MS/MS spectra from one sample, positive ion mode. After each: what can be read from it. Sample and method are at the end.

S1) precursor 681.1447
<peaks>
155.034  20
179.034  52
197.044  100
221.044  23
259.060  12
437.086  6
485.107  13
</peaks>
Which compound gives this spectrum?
Ion C33H29O16+, likely [M+H]+ of C33H28O16; structure open. Confidence 0.76. RT 5.0 min.
Fragment ions: 485.107 C24H21O11+ | 437.086 C23H17O9+ | 259.060 C14H11O5+ | 221.044 C11H9O5+ | 197.044 C9H9O5+ | 179.034 C9H7O4+ | 155.034 C7H7O4+

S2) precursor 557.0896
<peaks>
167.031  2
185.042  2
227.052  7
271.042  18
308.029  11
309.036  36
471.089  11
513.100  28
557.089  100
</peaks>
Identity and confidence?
Level 3: related to the [M+Na]+ ion of Quercetin 3-O-malonylglucoside, O=C(O)CC(=O)OCC1OC(Oc2c(-c3ccc(O)c(O)c3)oc3cc(O)cc(O)c3c2=O)C(O)C(O)C1O, with -O (-15.9949 Da). (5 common, 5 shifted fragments) Formula C24H22O14, [M+Na]+. The formula is firmer than the structure. RT 5.0 min.
Fragment ions: 557.089 C24H22NaO14+ (precursor) | 513.100 C23H22NaO12+ loss of CO2 | 471.089 C21H20NaO11+ loss of C3H2O3 | 309.036 C15H10NaO6+ | 308.029 C15H9NaO6+• | 271.042 C9H12NaO8+ | 227.052 C8H12NaO6+ | 185.042 C6H10NaO5+ | 167.031 C6H8NaO4+

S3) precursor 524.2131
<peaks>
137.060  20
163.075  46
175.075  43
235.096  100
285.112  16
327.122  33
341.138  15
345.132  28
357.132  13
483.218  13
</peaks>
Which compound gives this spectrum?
Ion C25H34NO11+, likely [M+NH4]+ of C25H30O11; structure open. Confidence 0.99. RT 5.0 min.
Fragment ions: 357.132 C20H21O6+ | 345.132 C19H21O6+ | 341.138 C20H21O5+ | 327.122 C19H19O5+ | 285.112 C17H17O4+ | 235.096 C13H15O4+ | 175.075 C11H11O2+ | 163.075 C10H11O2+ | 137.060 C8H9O2+

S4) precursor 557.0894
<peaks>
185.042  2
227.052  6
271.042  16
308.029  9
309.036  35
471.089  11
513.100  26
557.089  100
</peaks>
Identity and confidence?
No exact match. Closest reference: Quercetin 3-O-malonylglucoside, O=C(O)CC(=O)OCC1OC(Oc2c(-c3ccc(O)c(O)c3)oc3cc(O)cc(O)c3c2=O)C(O)C(O)C1O ([M+Na]+ 573.0851), shifted by -15.9949 (-O). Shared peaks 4, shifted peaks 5. Formula C24H22O14, [M+Na]+. The scaffold is a hypothesis. RT 5.0 min.
Fragment ions: 557.089 C24H22NaO14+ (precursor) | 513.100 C23H22NaO12+ loss of CO2 | 471.089 C21H20NaO11+ loss of C3H2O3 | 309.036 C15H10NaO6+ | 308.029 C15H9NaO6+• | 271.042 C9H12NaO8+ | 227.052 C8H12NaO6+ | 185.042 C6H10NaO5+

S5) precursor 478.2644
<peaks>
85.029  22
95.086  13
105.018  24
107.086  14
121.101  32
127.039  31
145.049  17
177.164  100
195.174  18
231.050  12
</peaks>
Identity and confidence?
Ion C22H40NO10+, likely [M+NH4]+ of C22H36O10; structure open. Confidence 0.98. RT 5.0 min.
Fragment ions: 231.050 C9H11O7+ | 195.174 C13H23O+ | 177.164 C13H21+ | 145.049 C6H9O4+ | 127.039 C6H7O3+ | 121.101 C9H13+ | 107.086 C8H11+ | 105.018 C3H5O4+ | 95.086 C7H11+ | 85.029 C4H5O2+

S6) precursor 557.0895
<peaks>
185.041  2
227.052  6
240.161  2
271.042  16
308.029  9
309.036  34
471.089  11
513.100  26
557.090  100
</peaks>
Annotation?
Level 3: related to the [M+Na]+ ion of Quercetin 3-O-malonylglucoside, O=C(O)CC(=O)OCC1OC(Oc2c(-c3ccc(O)c(O)c3)oc3cc(O)cc(O)c3c2=O)C(O)C(O)C1O, with -O (-15.9949 Da). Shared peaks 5, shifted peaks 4. Formula C24H22O14, [M+Na]+. Treat the relationship as a lead only. RT 5.0 min.
Fragment ions: 557.090 C24H22NaO14+ (precursor) | 513.100 C23H22NaO12+ loss of CO2 | 471.089 C21H20NaO11+ loss of C3H2O3 | 309.036 C15H10NaO6+ | 308.029 C15H9NaO6+• | 271.042 C9H12NaO8+ | 227.052 C8H12NaO6+ | 185.041 C6H10NaO5+

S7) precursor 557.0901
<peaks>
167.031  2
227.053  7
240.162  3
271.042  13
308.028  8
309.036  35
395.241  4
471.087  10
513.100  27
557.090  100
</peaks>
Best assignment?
Ion C24H22NaO14+, likely [M+Na]+ of C24H22O14; structure open. Likely class: Flavonoids. Confidence 0.99. RT 5.0 min.
Fragment ions: 557.090 C24H22NaO14+ (precursor) | 513.100 C23H22NaO12+ loss of CO2 | 309.036 C15H10NaO6+ | 308.028 C15H9NaO6+• | 271.042 C9H12NaO8+ | 227.053 C8H12NaO6+ | 167.031 C6H8NaO4+
Possible structures for C24H22O14 [M+Na]+ (probability): UNII-Y21Y84KXUM, O=C(O)CC(=O)OCC1OC(Oc2c(-c3ccc(O)cc3)oc3cc(O)cc(O)c3c2=O)C(O)C(O)C1O, p=0.49 | O=C(O)CC(=O)OC1C(O)C(CO)OC(Oc2c(-c3ccc(O)cc3)oc3cc(O)cc(O)c3c2=O)C1O, p=0.13 | O=C(O)CC(=O)OC1C(CO)OC(Oc2c(-c3ccc(O)cc3)oc3cc(O)cc(O)c3c2=O)C(O)C1O, p=0.11 | not listed, p=0.27

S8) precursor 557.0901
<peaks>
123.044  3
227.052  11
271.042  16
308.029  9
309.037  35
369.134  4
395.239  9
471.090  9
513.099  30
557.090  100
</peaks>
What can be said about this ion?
Ion C24H22NaO14+, likely [M+Na]+ of C24H22O14; structure open. Confidence 0.98. RT 5.0 min.
Fragment ions: 557.090 C24H22NaO14+ (precursor) | 513.099 C23H22NaO12+ loss of CO2 | 471.090 C21H20NaO11+ loss of C3H2O3 | 309.037 C15H10NaO6+ | 308.029 C15H9NaO6+• | 271.042 C9H12NaO8+ | 227.052 C8H12NaO6+ | 123.044 C7H7O2+
Possible structures for C24H22O14 [M+Na]+ (probability): UNII-Y21Y84KXUM, O=C(O)CC(=O)OCC1OC(Oc2c(-c3ccc(O)cc3)oc3cc(O)cc(O)c3c2=O)C(O)C(O)C1O, p=0.49 | O=C(O)CC(=O)OC1C(O)C(CO)OC(Oc2c(-c3ccc(O)cc3)oc3cc(O)cc(O)c3c2=O)C1O, p=0.13 | O=C(O)CC(=O)OC1C(CO)OC(Oc2c(-c3ccc(O)cc3)oc3cc(O)cc(O)c3c2=O)C(O)C1O, p=0.11 | not listed, p=0.27

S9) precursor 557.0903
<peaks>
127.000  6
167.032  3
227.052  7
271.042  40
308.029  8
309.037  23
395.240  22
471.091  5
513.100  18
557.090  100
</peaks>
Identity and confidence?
Ion C24H22NaO14+, likely [M+Na]+ of C24H22O14; structure open. Likely class: Flavonoids. Confidence 0.96. RT 5.1 min.
Fragment ions: 557.090 C24H22NaO14+ (precursor) | 513.100 C23H22NaO12+ loss of CO2 | 471.091 C21H20NaO11+ loss of C3H2O3 | 309.037 C15H10NaO6+ | 308.029 C15H9NaO6+• | 271.042 C9H12NaO8+ | 227.052 C8H12NaO6+ | 167.032 C6H8NaO4+ | 127.000 C3H4NaO4+
Possible structures for C24H22O14 [M+Na]+ (probability): UNII-Y21Y84KXUM, O=C(O)CC(=O)OCC1OC(Oc2c(-c3ccc(O)cc3)oc3cc(O)cc(O)c3c2=O)C(O)C(O)C1O, p=0.49 | O=C(O)CC(=O)OC1C(O)C(CO)OC(Oc2c(-c3ccc(O)cc3)oc3cc(O)cc(O)c3c2=O)C1O, p=0.13 | O=C(O)CC(=O)OC1C(CO)OC(Oc2c(-c3ccc(O)cc3)oc3cc(O)cc(O)c3c2=O)C(O)C1O, p=0.11 | not listed, p=0.27

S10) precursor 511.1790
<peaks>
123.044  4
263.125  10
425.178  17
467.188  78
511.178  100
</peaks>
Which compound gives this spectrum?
Ion C22H32NaO12+, likely [M+Na]+ of C22H32O12; structure open. Confidence 0.96. RT 5.1 min.
Fragment ions: 511.178 C22H32NaO12+ (precursor) | 467.188 C21H32NaO10+ loss of CO2 | 425.178 C19H30NaO9+ loss of C3H2O3 | 263.125 C13H20NaO4+ | 123.044 C7H7O2+

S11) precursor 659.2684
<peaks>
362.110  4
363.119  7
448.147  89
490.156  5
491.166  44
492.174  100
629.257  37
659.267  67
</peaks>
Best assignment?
Formula only (level 4): C37H32F2N8O2, [M+H]+. RT 5.1 min.
Fragment ions: 659.267 C37H33F2N8O2+ (precursor) | 629.257 C36H31F2N8O+ loss of CH2O | 492.174 C28H20F2N7+ | 491.166 C33H20FN4+ | 490.156 C33H20N3O2+ | 363.119 C23H17F2O2+ | 362.110 C21H14F2N3O+

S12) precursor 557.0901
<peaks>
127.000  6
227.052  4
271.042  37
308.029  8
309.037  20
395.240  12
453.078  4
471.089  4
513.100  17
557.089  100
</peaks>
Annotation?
Ion C24H22NaO14+, likely [M+Na]+ of C24H22O14; structure open. Confidence 0.95. RT 5.1 min.
Fragment ions: 557.089 C24H22NaO14+ (precursor) | 513.100 C23H22NaO12+ loss of CO2 | 471.089 C21H20NaO11+ loss of C3H2O3 | 453.078 C21H18NaO10+ | 309.037 C15H10NaO6+ | 308.029 C15H9NaO6+• | 271.042 C9H12NaO8+ | 227.052 C8H12NaO6+ | 127.000 C3H4NaO4+
Possible structures for C24H22O14 [M+Na]+ (probability): UNII-Y21Y84KXUM, O=C(O)CC(=O)OCC1OC(Oc2c(-c3ccc(O)cc3)oc3cc(O)cc(O)c3c2=O)C(O)C(O)C1O, p=0.49 | O=C(O)CC(=O)OC1C(O)C(CO)OC(Oc2c(-c3ccc(O)cc3)oc3cc(O)cc(O)c3c2=O)C1O, p=0.13 | O=C(O)CC(=O)OC1C(CO)OC(Oc2c(-c3ccc(O)cc3)oc3cc(O)cc(O)c3c2=O)C(O)C1O, p=0.11 | not listed, p=0.27

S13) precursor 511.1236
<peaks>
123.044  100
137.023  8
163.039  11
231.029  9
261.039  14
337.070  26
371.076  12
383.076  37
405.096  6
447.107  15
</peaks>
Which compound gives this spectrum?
Composition C26H23O11+; not identified further. Confidence 0.99. RT 5.1 min.
Fragment ions: 447.107 C25H19O8+ loss of CH2O2 + H2O | 405.096 C23H17O7+ | 383.076 C20H15O8+ | 371.076 C19H15O8+ | 337.070 C19H13O6+ | 261.039 C13H9O6+ | 231.029 C12H7O5+ | 163.039 C9H7O3+ | 137.023 C7H5O3+ | 123.044 C7H7O2+

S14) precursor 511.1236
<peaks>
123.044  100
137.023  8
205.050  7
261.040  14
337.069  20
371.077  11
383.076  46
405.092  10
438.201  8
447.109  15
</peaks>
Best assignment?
Ion C26H23O11+, likely [M+H]+ of C26H22O11; structure open. Confidence 0.94. RT 5.2 min.
Fragment ions: 447.109 C25H19O8+ loss of CH2O2 + H2O | 383.076 C20H15O8+ | 261.040 C13H9O6+ | 205.050 C11H9O4+ | 137.023 C7H5O3+ | 123.044 C7H7O2+

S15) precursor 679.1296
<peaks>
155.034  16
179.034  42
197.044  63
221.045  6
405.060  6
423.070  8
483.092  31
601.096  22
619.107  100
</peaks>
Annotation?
C33H27O16+ fits the precursor and fragments; [M+H]+ of C33H26O16. Structure not assigned. RT 5.2 min.
Fragment ions: 619.107 C31H23O14+ loss of C2H4O2 | 601.096 C31H21O13+ loss of C2H6O3 | 483.092 C24H19O11+ | 423.070 C22H15O9+ | 405.060 C22H13O8+ | 221.045 C11H9O5+ | 197.044 C9H9O5+ | 179.034 C9H7O4+ | 155.034 C7H7O4+

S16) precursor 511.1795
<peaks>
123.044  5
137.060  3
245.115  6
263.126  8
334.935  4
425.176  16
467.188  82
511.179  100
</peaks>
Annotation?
Ion C22H32NaO12+, likely [M+Na]+ of C22H32O12; structure open. Confidence 0.94. RT 5.2 min.
Fragment ions: 511.179 C22H32NaO12+ (precursor) | 467.188 C21H32NaO10+ loss of CO2 | 263.126 C13H20NaO4+ | 245.115 C13H18NaO3+ | 137.060 C8H9O2+ | 123.044 C7H7O2+

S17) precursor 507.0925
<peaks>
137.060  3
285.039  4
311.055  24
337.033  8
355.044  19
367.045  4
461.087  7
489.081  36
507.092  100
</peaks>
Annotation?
Composition C26H19O11+; not identified further. Confidence 0.96. RT 5.2 min.
Fragment ions: 507.092 C26H19O11+ (precursor) | 489.081 C26H17O10+ loss of H2O | 461.087 C25H17O9+ loss of CH2O2 | 367.045 C19H11O8+ | 355.044 C18H11O8+ | 311.055 C17H11O6+ | 285.039 C15H9O6+ | 137.060 C8H9O2+

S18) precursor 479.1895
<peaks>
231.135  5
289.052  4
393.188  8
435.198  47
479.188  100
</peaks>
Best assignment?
Ion C22H32NaO10+, likely [M+Na]+ of C22H32O10; structure open. Confidence 0.96. RT 5.3 min.
Fragment ions: 479.188 C22H32NaO10+ (precursor) | 435.198 C21H32NaO8+ loss of CO2 | 393.188 C19H30NaO7+ loss of C3H2O3 | 289.052 C9H14NaO9+ | 231.135 C13H20NaO2+
Possible structures for C22H32O10 [M+Na]+ (probability): CC1=CC(=O)CC(C)(C)C1C=CC(C)OC1OC(COC(=O)CC(=O)O)C(O)C(O)C1O (in silico), p=0.16 | not listed, p=0.84

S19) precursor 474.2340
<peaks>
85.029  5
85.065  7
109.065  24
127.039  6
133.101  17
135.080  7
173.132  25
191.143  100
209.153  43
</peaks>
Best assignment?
Ion C22H36NO10+, likely [M+NH4]+ of C22H32O10; structure open. Confidence 0.98. RT 5.3 min.
Fragment ions: 209.153 C13H21O2+ | 191.143 C13H19O+ | 173.132 C13H17+ | 135.080 C9H11O+ | 133.101 C10H13+ | 127.039 C6H7O3+ | 109.065 C7H9O+ | 85.065 C5H9O+ | 85.029 C4H5O2+

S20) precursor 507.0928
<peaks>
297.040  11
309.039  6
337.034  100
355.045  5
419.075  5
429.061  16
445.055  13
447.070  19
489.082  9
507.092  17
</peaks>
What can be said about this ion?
Ion formula probably C26H19O11+. Confidence 0.77. RT 5.3 min.
Fragment ions: 507.092 C26H19O11+ (precursor) | 489.082 C26H17O10+ loss of H2O | 447.070 C24H15O9+ loss of C2H4O2 | 445.055 C24H13O9+ loss of C2H6O2 | 429.061 C24H13O8+ loss of C2H6O3 | 419.075 C23H15O8+ loss of C3H4O3 | 355.045 C18H11O8+ | 309.039 C17H9O6+ | 297.040 C16H9O6+

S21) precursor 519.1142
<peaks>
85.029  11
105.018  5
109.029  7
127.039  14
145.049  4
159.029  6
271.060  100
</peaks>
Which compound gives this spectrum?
Composition C24H23O13+; not identified further. Confidence 1.00. RT 5.4 min.
Fragment ions: 271.060 C15H11O5+ | 159.029 C6H7O5+ | 145.049 C6H9O4+ | 127.039 C6H7O3+ | 109.029 C6H5O2+ | 105.018 C3H5O4+ | 85.029 C4H5O2+

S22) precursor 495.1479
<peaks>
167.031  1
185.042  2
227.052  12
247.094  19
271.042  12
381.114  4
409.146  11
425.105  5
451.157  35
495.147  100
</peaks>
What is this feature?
Ion C21H28NaO12+, likely [M+Na]+ of C21H28O12; structure open. Confidence 0.99. RT 5.5 min.
Fragment ions: 495.147 C21H28NaO12+ (precursor) | 451.157 C20H28NaO10+ loss of CO2 | 425.105 C17H22NaO11+ loss of C4H6O | 409.146 C18H26NaO9+ loss of C3H2O3 | 381.114 C16H22NaO9+ | 271.042 C9H12NaO8+ | 247.094 C12H16NaO4+ | 227.052 C8H12NaO6+ | 185.042 C6H10NaO5+ | 167.031 C6H8NaO4+

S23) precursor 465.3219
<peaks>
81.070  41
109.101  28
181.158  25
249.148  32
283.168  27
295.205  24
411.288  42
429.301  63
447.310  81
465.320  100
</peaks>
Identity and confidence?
Composition C27H45O6+; not identified further. Likely class: Steroids and steroid derivatives. Confidence 0.99. RT 5.6 min.
Fragment ions: 465.320 C27H45O6+ (precursor) | 447.310 C27H43O5+ loss of H2O | 429.301 C27H41O4+ loss of 2 H2O | 249.148 C15H21O3+ | 181.158 C12H21O+ | 109.101 C8H13+ | 81.070 C6H9+

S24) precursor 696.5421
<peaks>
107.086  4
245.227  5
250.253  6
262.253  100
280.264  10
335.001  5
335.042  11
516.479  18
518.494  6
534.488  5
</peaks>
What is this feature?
Ion C40H74NO8+, likely [M+H]+ of C40H73NO8; structure open. Likely class: Sphingolipids. Confidence 0.94. RT 6.1 min.
Fragment ions: 534.488 C34H64NO3+ | 518.494 C34H64NO2+ | 516.479 C34H62NO2+ | 280.264 C18H34NO+ | 262.253 C18H32N+ | 250.253 C17H32N+ | 245.227 C18H29+ | 107.086 C8H11+

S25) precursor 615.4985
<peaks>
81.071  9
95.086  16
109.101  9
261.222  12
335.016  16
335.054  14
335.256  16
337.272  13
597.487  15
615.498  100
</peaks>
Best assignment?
Ion C39H67O5+, likely [M+H]+ of C39H66O5; structure open. Likely class: Glycerolipids. Confidence 1.00. RT 6.5 min.
Fragment ions: 615.498 C39H67O5+ (precursor) | 597.487 C39H65O4+ loss of H2O | 261.222 C18H29O+ | 109.101 C8H13+ | 95.086 C7H11+ | 81.071 C6H9+

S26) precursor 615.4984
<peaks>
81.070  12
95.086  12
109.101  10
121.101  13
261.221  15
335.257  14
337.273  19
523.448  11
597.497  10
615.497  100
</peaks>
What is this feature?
Ion C39H67O5+, likely [M+H]+ of C39H66O5; structure open. Likely class: Glycerolipids. Confidence 0.90. RT 6.6 min.
Fragment ions: 615.497 C39H67O5+ (precursor) | 337.273 C21H37O3+ | 261.221 C18H29O+ | 121.101 C9H13+ | 109.101 C8H13+ | 95.086 C7H11+ | 81.070 C6H9+

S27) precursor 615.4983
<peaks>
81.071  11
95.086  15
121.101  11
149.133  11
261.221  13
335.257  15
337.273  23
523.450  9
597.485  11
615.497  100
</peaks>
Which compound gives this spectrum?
Ion C39H67O5+, likely [M+H]+ of C39H66O5; structure open. Likely class: Glycerolipids. Confidence 0.92. RT 6.7 min.
Fragment ions: 615.497 C39H67O5+ (precursor) | 523.450 C36H59O2+ loss of C3H8O3 | 337.273 C21H37O3+ | 335.257 C21H35O3+ | 261.221 C18H29O+ | 149.133 C11H17+ | 121.101 C9H13+ | 95.086 C7H11+ | 81.071 C6H9+

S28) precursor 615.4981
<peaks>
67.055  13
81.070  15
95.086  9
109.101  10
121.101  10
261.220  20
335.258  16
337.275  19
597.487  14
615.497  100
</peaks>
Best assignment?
Ion C39H67O5+, likely [M+H]+ of C39H66O5; structure open. Likely class: Glycerolipids. Confidence 0.91. RT 6.7 min.
Fragment ions: 615.497 C39H67O5+ (precursor) | 597.487 C39H65O4+ loss of H2O | 337.275 C21H37O3+ | 335.258 C21H35O3+ | 261.220 C18H29O+ | 121.101 C9H13+ | 109.101 C8H13+ | 95.086 C7H11+ | 81.070 C6H9+ | 67.055 C5H7+

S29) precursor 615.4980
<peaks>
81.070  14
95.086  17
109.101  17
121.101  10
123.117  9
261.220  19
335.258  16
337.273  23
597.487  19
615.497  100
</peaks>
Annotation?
Ion C39H67O5+, likely [M+H]+ of C39H66O5; structure open. Likely class: Glycerolipids. Confidence 0.95. RT 6.8 min.
Fragment ions: 615.497 C39H67O5+ (precursor) | 597.487 C39H65O4+ loss of H2O | 337.273 C21H37O3+ | 335.258 C21H35O3+ | 123.117 C9H15+ | 121.101 C9H13+ | 109.101 C8H13+ | 95.086 C7H11+ | 81.070 C6H9+

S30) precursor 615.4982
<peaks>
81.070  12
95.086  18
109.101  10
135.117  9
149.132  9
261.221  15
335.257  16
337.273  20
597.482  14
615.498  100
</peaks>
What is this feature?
Ion C39H67O5+, likely [M+H]+ of C39H66O5; structure open. Likely class: Glycerolipids. Confidence 0.95. RT 6.8 min.
Fragment ions: 615.498 C39H67O5+ (precursor) | 337.273 C21H37O3+ | 335.257 C21H35O3+ | 261.221 C18H29O+ | 149.132 C11H17+ | 135.117 C10H15+ | 109.101 C8H13+ | 95.086 C7H11+ | 81.070 C6H9+

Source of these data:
Organism or sample type: Dryopteris
MS platform: Orbitrap Fusion
Material: leaf
Setting: botanical garden, adult live plants
Dataset: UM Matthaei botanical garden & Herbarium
